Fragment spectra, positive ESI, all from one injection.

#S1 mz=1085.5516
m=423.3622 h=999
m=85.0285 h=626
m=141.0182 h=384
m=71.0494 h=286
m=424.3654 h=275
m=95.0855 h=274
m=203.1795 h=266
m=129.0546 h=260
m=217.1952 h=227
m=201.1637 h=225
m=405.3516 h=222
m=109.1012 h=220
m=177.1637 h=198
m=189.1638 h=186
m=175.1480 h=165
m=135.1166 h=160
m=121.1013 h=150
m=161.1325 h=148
The ion is C54H85O22+. tR 4.5 min.
Peaks: 71.0494: C4H7O+; 85.0285: C4H5O2+; 95.0855: C7H11+; 109.1012: C8H13+; 121.1013: C9H13+; 129.0546: C6H9O3+; 135.1166: C10H15+; 141.0182: C6H5O4+; 161.1325: C12H17+; 175.1480: C13H19+; 177.1637: C13H21+; 189.1638: C14H21+; 201.1637: C15H21+; 203.1795: C15H23+; 217.1952: C16H25+; 405.3516: C30H45+; 423.3622: C30H47O+
Structure candidates for C54H84O22 [M+H]+, most likely first: CC1=C(O)C(=O)CC(OC2CC(C)(C)CC3C4=CCC5C6(C)CCC(OC7OC(C(=O)O)C(O)C(O)C7OC7OC(CO)C(O)C(O)C7OC7OC(CO)C(O)C(O)C7O)C(C)(CO)C6CCC5(C)C4(C)CCC23C)O1: 0.23; CC1=C(O)C(=O)CC(OC23CCC(C)(C)CC2C2=CCC4C5(C)CCC(OC6OC(C(=O)O)C(O)C(O)C6OC6OC(CO)C(O)C(O)C6OC6OC(CO)C(O)C(O)C6O)C(C)(CO)C5CCC4(C)C2(C)CC3C)O1: 0.03; something else: 0.74

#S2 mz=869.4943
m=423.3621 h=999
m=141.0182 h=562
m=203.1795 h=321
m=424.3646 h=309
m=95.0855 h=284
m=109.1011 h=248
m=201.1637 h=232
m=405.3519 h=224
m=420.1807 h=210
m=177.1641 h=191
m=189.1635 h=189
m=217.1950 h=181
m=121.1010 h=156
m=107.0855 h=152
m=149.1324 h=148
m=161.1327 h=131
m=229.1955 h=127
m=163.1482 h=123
The ion is C45H73O16+. tR 4.5 min.
Peaks: 95.0855: C7H11+; 107.0855: C8H11+; 109.1011: C8H13+; 121.1010: C9H13+; 141.0182: C6H5O4+; 149.1324: C11H17+; 161.1327: C12H17+; 163.1482: C12H19+; 177.1641: C13H21+; 189.1635: C14H21+; 201.1637: C15H21+; 203.1795: C15H23+; 217.1950: C16H25+; 229.1955: C17H25+; 405.3519: C30H45+; 423.3621: C30H47O+

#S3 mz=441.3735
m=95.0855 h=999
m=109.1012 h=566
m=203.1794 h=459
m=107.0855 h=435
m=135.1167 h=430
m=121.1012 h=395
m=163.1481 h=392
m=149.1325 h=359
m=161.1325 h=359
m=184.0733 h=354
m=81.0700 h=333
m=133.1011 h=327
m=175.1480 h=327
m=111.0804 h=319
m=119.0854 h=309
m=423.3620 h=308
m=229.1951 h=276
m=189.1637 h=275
Soyaspongenol C, C30H48O2, [M+H]+, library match (level 2). SMILES C1=CC2(C)CCC3(C)C(=CCC4C5(C)CCC(O)C(C)(CO)C5CCC43C)C2CC1(C)C. tR 4.3 min.
Peaks: 81.0700: C6H9+; 95.0855: C7H11+; 107.0855: C8H11+; 109.1012: C8H13+; 111.0804: C7H11O+; 119.0854: C9H11+; 121.1012: C9H13+; 133.1011: C10H13+; 135.1167: C10H15+; 149.1325: C11H17+; 161.1325: C12H17+; 163.1481: C12H19+; 175.1480: C13H19+; 189.1637: C14H21+; 203.1794: C15H23+; 229.1951: C17H25+; 423.3620: C30H47O+ loss of H2O

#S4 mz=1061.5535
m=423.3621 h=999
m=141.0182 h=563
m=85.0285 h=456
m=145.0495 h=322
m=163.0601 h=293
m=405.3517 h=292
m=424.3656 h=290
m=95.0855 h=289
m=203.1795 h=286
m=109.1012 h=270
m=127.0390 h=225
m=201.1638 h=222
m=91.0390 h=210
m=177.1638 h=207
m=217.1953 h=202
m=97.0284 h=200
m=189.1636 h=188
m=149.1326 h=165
The ion is C52H85O22+. tR 4.2 min.
Peaks: 85.0285: C4H5O2+; 91.0390: C3H7O3+; 95.0855: C7H11+; 97.0284: C5H5O2+; 109.1012: C8H13+; 127.0390: C6H7O3+; 141.0182: C6H5O4+; 145.0495: C6H9O4+; 149.1326: C11H17+; 163.0601: C6H11O5+; 177.1638: C13H21+; 189.1636: C14H21+; 201.1638: C15H21+; 203.1795: C15H23+; 217.1953: C16H25+; 405.3517: C30H45+; 423.3621: C30H47O+

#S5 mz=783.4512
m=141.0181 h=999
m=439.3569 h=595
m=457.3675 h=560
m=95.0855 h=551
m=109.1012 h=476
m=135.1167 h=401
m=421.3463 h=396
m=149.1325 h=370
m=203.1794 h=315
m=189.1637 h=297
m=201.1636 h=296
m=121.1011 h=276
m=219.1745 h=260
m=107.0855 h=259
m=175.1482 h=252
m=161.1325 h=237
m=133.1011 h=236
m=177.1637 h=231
C41H67O14+; most likely C41H66O14 as [M+H]+. No structure assigned. Class: Prenol lipids. tR 4.2 min.
Peaks: 95.0855: C7H11+; 107.0855: C8H11+; 109.1012: C8H13+; 121.1011: C9H13+; 133.1011: C10H13+; 135.1167: C10H15+; 141.0181: C6H5O4+; 149.1325: C11H17+; 161.1325: C12H17+; 175.1482: C13H19+; 177.1637: C13H21+; 189.1637: C14H21+; 201.1636: C15H21+; 203.1794: C15H23+; 219.1745: C15H23O+; 421.3463: C30H45O+; 439.3569: C30H47O2+; 457.3675: C30H49O3+

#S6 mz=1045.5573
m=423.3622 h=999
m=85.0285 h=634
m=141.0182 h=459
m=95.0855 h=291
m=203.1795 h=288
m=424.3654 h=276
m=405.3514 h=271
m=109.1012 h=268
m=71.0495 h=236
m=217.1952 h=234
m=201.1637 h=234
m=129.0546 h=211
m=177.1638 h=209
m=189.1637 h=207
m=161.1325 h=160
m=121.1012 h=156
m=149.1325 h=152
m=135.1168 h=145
The ion is C52H85O21+. tR 4.3 min.
Peaks: 71.0495: C4H7O+; 85.0285: C4H5O2+; 95.0855: C7H11+; 109.1012: C8H13+; 121.1012: C9H13+; 129.0546: C6H9O3+; 135.1168: C10H15+; 141.0182: C6H5O4+; 149.1325: C11H17+; 161.1325: C12H17+; 177.1638: C13H21+; 189.1637: C14H21+; 201.1637: C15H21+; 203.1795: C15H23+; 217.1952: C16H25+; 405.3514: C30H45+; 423.3622: C30H47O+

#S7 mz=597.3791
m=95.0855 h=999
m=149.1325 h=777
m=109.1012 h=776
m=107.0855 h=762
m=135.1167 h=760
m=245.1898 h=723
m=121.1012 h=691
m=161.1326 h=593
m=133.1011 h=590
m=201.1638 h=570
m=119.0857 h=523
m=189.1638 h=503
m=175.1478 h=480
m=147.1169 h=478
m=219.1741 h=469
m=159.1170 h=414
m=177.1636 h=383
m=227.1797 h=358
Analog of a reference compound (CC(=O)OCC1(C)C(OC(C)=O)CCC2(C)CC3CCC4=C(CC(=O)C5C4(C)CCC(OC(C)=O)C5(C)C)CC3(C)CC21); mass difference -2.0157, -H2. Formula C36H52O7, [M+H]+. Most simply two fewer hydrogens (one more ring or double bond), position undetermined. The link is tentative. tR 4.5 min.
Peaks: 95.0855: C7H11+; 107.0855: C8H11+; 109.1012: C8H13+; 119.0857: C9H11+; 121.1012: C9H13+; 133.1011: C10H13+; 135.1167: C10H15+; 147.1169: C11H15+; 149.1325: C11H17+; 159.1170: C12H15+; 161.1326: C12H17+; 175.1478: C13H19+; 177.1636: C13H21+; 189.1638: C14H21+; 201.1638: C15H21+; 219.1741: C15H23O+; 227.1797: C17H23+; 245.1898: C17H25O+

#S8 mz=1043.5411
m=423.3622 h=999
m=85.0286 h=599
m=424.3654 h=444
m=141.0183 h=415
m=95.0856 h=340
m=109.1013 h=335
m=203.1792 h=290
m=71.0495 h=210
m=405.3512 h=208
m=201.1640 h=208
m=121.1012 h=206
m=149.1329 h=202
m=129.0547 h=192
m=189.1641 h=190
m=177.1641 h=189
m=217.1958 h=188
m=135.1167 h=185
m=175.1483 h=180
The ion is C52H83O21+. tR 4.4 min.
Peaks: 71.0495: C4H7O+; 85.0286: C4H5O2+; 95.0856: C7H11+; 109.1013: C8H13+; 121.1012: C9H13+; 129.0547: C6H9O3+; 135.1167: C10H15+; 141.0183: C6H5O4+; 149.1329: C11H17+; 175.1483: C13H19+; 177.1641: C13H21+; 189.1641: C14H21+; 201.1640: C15H21+; 203.1792: C15H23+; 217.1958: C16H25+; 405.3512: C30H45+; 423.3622: C30H47O+

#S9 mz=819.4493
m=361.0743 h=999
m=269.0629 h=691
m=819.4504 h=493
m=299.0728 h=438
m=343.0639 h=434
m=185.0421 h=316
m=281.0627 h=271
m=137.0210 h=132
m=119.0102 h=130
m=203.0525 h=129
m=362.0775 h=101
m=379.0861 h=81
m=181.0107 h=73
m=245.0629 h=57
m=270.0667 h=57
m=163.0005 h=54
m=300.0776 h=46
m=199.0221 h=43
C42H68NaO14+; most likely C42H68O14 as [M+Na]+. No structure assigned. tR 4.4 min.
Peaks: 119.0102: C5H4NaO2+; 137.0210: C5H6NaO3+; 163.0005: C6H4NaO4+; 181.0107: C6H6NaO5+; 185.0421: C6H10NaO5+; 199.0221: C6H8NaO6+; 203.0525: C6H12NaO6+; 245.0629: C8H14NaO7+; 269.0629: C10H14NaO7+; 281.0627: C11H14NaO7+; 299.0728: C11H16NaO8+; 819.4504: C42H68NaO14+ (precursor)
Structure candidates for C42H68O14 [M+Na]+, most likely first: Soyasaponin III, CC1(C)CC(O)C2(C)CCC3(C)C(=CCC4C5(C)CCC(OC6OC(C(=O)O)C(O)C(O)C6OC6OC(CO)C(O)C(O)C6O)C(C)(CO)C5CCC43C)C2C1: 0.47; CC1(C)CCC2(CO)C(O)CC3(C)C(=CCC4C5(C)CCC(OC6OC(C(=O)O)C(O)C(O)C6OC6OC(CO)C(O)C(O)C6O)C(C)(C)C5CCC43C)C2C1: 0.05; CC1(C)CCC2(C(=O)O)CCC3(C)C(CCC4C5(C)CCCC(C)(OC6OC(C(=O)O)C(O)C(O)C6OC6OC(CO)C(O)C(O)C6O)C5CCC43C)C2(C)C1: 0.04; something else: 0.44

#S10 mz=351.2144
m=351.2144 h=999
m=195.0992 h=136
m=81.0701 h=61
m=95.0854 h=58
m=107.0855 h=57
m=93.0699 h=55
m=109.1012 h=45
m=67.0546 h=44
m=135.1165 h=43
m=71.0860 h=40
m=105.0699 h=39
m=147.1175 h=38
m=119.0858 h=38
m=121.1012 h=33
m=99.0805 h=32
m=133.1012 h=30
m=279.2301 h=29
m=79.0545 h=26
C18H32NaO5+; most likely C18H32O5 as [M+Na]+. No structure assigned. tR 4.4 min.
Peaks: 67.0546: C5H7+; 71.0860: C5H11+; 79.0545: C6H7+; 81.0701: C6H9+; 93.0699: C7H9+; 95.0854: C7H11+; 99.0805: C6H11O+; 105.0699: C8H9+; 107.0855: C8H11+; 109.1012: C8H13+; 119.0858: C9H11+; 121.1012: C9H13+; 133.1012: C10H13+; 135.1165: C10H15+; 147.1175: C11H15+; 195.0992: C9H16NaO3+ loss of C9H16O2; 351.2144: C18H32NaO5+ (precursor)

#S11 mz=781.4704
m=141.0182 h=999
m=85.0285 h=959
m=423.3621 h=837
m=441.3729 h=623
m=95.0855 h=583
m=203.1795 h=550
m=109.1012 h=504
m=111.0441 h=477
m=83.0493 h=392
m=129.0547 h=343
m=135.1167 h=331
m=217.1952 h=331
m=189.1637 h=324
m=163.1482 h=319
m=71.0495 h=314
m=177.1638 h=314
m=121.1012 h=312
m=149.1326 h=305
C42H69O13+; most likely C42H68O13 as [M+H]+. No structure assigned. tR 4.3 min.
Peaks: 71.0495: C4H7O+; 83.0493: C5H7O+; 85.0285: C4H5O2+; 95.0855: C7H11+; 109.1012: C8H13+; 111.0441: C6H7O2+; 121.1012: C9H13+; 129.0547: C6H9O3+; 135.1167: C10H15+; 141.0182: C6H5O4+; 149.1326: C11H17+; 163.1482: C12H19+; 177.1638: C13H21+; 189.1637: C14H21+; 203.1795: C15H23+; 217.1952: C16H25+; 423.3621: C30H47O+; 441.3729: C30H49O2+

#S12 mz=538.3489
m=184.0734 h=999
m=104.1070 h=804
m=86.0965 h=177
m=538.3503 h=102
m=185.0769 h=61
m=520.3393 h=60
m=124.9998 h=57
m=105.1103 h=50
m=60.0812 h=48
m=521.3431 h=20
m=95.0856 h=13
[M+H]+ of LPC 18:1;O, C26H52NO8P. tR 4.4 min.
Peaks: 60.0812: C3H10N+; 86.0965: C5H12N+; 104.1070: C5H14NO+; 124.9998: C2H6O4P+; 184.0734: C5H15NO4P+; 520.3393: C26H51NO7P+ loss of H2O; 538.3503: C26H53NO8P+ (precursor)

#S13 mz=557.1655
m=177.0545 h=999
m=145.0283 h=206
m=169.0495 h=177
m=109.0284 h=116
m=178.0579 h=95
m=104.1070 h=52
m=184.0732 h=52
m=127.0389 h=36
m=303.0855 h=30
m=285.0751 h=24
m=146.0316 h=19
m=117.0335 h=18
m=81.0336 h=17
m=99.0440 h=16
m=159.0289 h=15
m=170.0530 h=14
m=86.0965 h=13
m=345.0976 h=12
The ion is C28H29O12+. tR 4.2 min.
Peaks: 109.0284: C6H5O2+; 145.0283: C9H5O2+; 169.0495: C8H9O4+; 177.0545: C10H9O3+

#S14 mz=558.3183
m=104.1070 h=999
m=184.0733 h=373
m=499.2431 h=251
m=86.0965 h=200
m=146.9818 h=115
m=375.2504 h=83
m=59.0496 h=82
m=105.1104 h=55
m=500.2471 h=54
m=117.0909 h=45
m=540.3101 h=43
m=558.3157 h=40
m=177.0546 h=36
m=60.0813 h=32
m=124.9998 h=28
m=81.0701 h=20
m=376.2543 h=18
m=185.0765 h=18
C26H50NNaO8P+; most likely C26H50NO8P as [M+Na]+. No structure assigned. tR 4.3 min.
Peaks: 59.0496: C3H7O+; 86.0965: C5H12N+; 104.1070: C5H14NO+; 117.0909: C6H13O2+; 146.9818: C2H5NaO4P+; 375.2504: C21H36NaO4+ loss of C5H14NO4P; 499.2431: C23H41NaO8P+ loss of C3H9N; 558.3157: C26H50NNaO8P+ (precursor)

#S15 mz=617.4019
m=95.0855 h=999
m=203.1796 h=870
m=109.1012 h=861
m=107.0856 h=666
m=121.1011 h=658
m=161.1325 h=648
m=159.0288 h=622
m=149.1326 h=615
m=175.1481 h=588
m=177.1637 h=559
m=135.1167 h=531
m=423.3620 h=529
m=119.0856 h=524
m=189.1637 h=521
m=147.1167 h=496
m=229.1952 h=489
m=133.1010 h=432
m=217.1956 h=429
Level 3: related to the [M+H]+ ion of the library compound, CC(=O)OCC1(C)C(OC(C)=O)CCC2(C)CC3CCC4=C(CC(=O)C5C4(C)CCC(OC(C)=O)C5(C)C)CC3(C)CC21, with +H2O (+18.0106 Da). Ion formula C36H57O8+. Likely change: water added: a hydrated form, or a less dehydrated ion of the same compound. tR 4.5 min.
Peaks: 95.0855: C7H11+; 107.0856: C8H11+; 109.1012: C8H13+; 119.0856: C9H11+; 121.1011: C9H13+; 133.1010: C10H13+; 135.1167: C10H15+; 147.1167: C11H15+; 149.1326: C11H17+; 159.0288: C6H7O5+; 161.1325: C12H17+; 175.1481: C13H19+; 177.1637: C13H21+; 189.1637: C14H21+; 203.1796: C15H23+; 217.1956: C16H25+; 229.1952: C17H25+; 423.3620: C30H47O+ loss of C6H10O7

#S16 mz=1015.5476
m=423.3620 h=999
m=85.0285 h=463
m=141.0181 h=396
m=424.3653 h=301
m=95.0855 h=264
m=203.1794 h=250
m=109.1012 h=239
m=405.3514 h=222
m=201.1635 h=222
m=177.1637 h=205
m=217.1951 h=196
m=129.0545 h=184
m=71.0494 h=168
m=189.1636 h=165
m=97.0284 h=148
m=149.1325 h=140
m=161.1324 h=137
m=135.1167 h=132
The ion is C51H83O20+. tR 4.4 min.
Peaks: 71.0494: C4H7O+; 85.0285: C4H5O2+; 95.0855: C7H11+; 97.0284: C5H5O2+; 109.1012: C8H13+; 129.0545: C6H9O3+; 135.1167: C10H15+; 141.0181: C6H5O4+; 149.1325: C11H17+; 161.1324: C12H17+; 177.1637: C13H21+; 189.1636: C14H21+; 201.1635: C15H21+; 203.1794: C15H23+; 217.1951: C16H25+; 405.3514: C30H45+; 423.3620: C30H47O+

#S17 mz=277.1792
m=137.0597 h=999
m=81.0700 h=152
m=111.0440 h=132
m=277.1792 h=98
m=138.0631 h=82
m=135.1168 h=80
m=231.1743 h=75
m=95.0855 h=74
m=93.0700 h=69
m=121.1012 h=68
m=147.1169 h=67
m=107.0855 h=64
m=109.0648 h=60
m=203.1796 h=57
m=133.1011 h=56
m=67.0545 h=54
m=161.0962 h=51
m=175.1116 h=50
The ion is C17H25O3+. tR 4.4 min.
Peaks: 67.0545: C5H7+; 81.0700: C6H9+ loss of C11H16O3; 93.0700: C7H9+ loss of C10H16O3; 95.0855: C7H11+ loss of C10H14O3; 107.0855: C8H11+ loss of C9H14O3; 109.0648: C7H9O+ loss of C10H16O2; 111.0440: C6H7O2+ loss of C11H18O; 121.1012: C9H13+ loss of C8H12O3; 133.1011: C10H13+ loss of C7H12O3; 135.1168: C10H15+ loss of C7H10O3; 137.0597: C8H9O2+ loss of C9H16O; 147.1169: C11H15+ loss of C6H10O3; 161.0962: C11H13O+ loss of C6H12O2; 175.1116: C12H15O+ loss of C5H10O2; 203.1796: C15H23+ loss of C2H2O3; 231.1743: C16H23O+ loss of CH2O2; 277.1792: C17H25O3+ (precursor)

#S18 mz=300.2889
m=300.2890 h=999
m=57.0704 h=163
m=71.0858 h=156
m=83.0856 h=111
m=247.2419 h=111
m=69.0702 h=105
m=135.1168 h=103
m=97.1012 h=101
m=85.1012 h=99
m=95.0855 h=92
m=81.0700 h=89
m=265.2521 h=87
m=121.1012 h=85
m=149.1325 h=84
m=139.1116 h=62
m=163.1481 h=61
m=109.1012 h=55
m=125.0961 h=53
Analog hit: FA 18:1 amide | [M+H]+ | delta +18.0106 | +H2O. Ion formula C18H38NO2+. Probably water added: a hydrated form, or a less dehydrated ion of the same compound; the site is not known. The scaffold is a hypothesis. tR 4.4 min.
Peaks: 57.0704: C4H9+; 69.0702: C5H9+; 71.0858: C5H11+; 81.0700: C6H9+; 83.0856: C6H11+; 85.1012: C6H13+; 95.0855: C7H11+; 97.1012: C7H13+; 109.1012: C8H13+ loss of C10H25NO2; 121.1012: C9H13+ loss of C9H25NO2; 125.0961: C8H13O+ loss of C10H25NO; 135.1168: C10H15+ loss of C8H23NO2; 139.1116: C9H15O+ loss of C9H23NO; 149.1325: C11H17+ loss of C7H21NO2; 163.1481: C12H19+ loss of C6H19NO2; 247.2419: C18H31+ loss of 2 H2O + NH3; 265.2521: C18H33O+ loss of H2O + NH3; 300.2890: C18H38NO2+ (precursor)

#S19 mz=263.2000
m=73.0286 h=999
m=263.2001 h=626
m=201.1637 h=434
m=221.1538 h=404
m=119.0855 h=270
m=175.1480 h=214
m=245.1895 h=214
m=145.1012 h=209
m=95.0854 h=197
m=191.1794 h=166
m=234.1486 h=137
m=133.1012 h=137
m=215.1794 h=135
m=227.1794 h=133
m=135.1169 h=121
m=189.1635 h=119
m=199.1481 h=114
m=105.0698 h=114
The ion is C17H27O2+. tR 4.5 min.
Peaks: 73.0286: C3H5O2+ loss of C14H22; 95.0854: C7H11+ loss of C10H16O2; 105.0698: C8H9+ loss of C9H18O2; 119.0855: C9H11+ loss of C8H16O2; 133.1012: C10H13+ loss of C7H14O2; 135.1169: C10H15+ loss of C7H12O2; 145.1012: C11H13+ loss of C6H14O2; 175.1480: C13H19+ loss of C4H8O2; 189.1635: C14H21+ loss of C3H6O2; 191.1794: C14H23+ loss of C3H4O2; 199.1481: C15H19+ loss of C2H8O2; 201.1637: C15H21+ loss of C2H6O2; 215.1794: C16H23+ loss of CH4O2; 221.1538: C14H21O2+ loss of C3H6; 227.1794: C17H23+ loss of 2 H2O; 245.1895: C17H25O+ loss of H2O; 263.2001: C17H27O2+ (precursor)

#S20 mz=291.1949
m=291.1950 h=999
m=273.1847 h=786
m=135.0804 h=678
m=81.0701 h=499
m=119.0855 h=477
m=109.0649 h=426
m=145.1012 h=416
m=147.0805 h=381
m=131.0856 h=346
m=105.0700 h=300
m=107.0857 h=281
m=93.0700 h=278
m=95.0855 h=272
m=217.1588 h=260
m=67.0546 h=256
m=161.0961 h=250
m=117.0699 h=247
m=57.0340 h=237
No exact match. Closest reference: FA 18:3;O2 ([M+H-H2O]+ 293.2111), shifted by -2.0157 (-H2). That gives C18H27O3+. The link is tentative. tR 4.2 min.
Peaks: 57.0340: C3H5O+; 67.0546: C5H7+; 81.0701: C6H9+; 93.0700: C7H9+ loss of C11H18O3; 95.0855: C7H11+ loss of C11H16O3; 105.0700: C8H9+ loss of C10H18O3; 107.0857: C8H11+ loss of C10H16O3; 109.0649: C7H9O+ loss of C11H18O2; 117.0699: C9H9+ loss of C9H18O3; 119.0855: C9H11+ loss of C9H16O3; 131.0856: C10H11+ loss of C8H16O3; 135.0804: C9H11O+ loss of C9H16O2; 145.1012: C11H13+ loss of C7H14O3; 147.0805: C10H11O+ loss of C8H16O2; 161.0961: C11H13O+ loss of C7H14O2; 273.1847: C18H25O2+ loss of H2O; 291.1950: C18H27O3+ (precursor)

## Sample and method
Organism or sample type: Mus musculus
Acquired on: Q Exactive
Study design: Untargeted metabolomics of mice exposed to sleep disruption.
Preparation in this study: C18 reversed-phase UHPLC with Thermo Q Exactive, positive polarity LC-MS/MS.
Treatment: sleep disruption (group not specified)
Method: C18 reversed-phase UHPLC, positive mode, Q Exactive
Strain: C57BL/6N
Study: ONR MouseStudy
Accession: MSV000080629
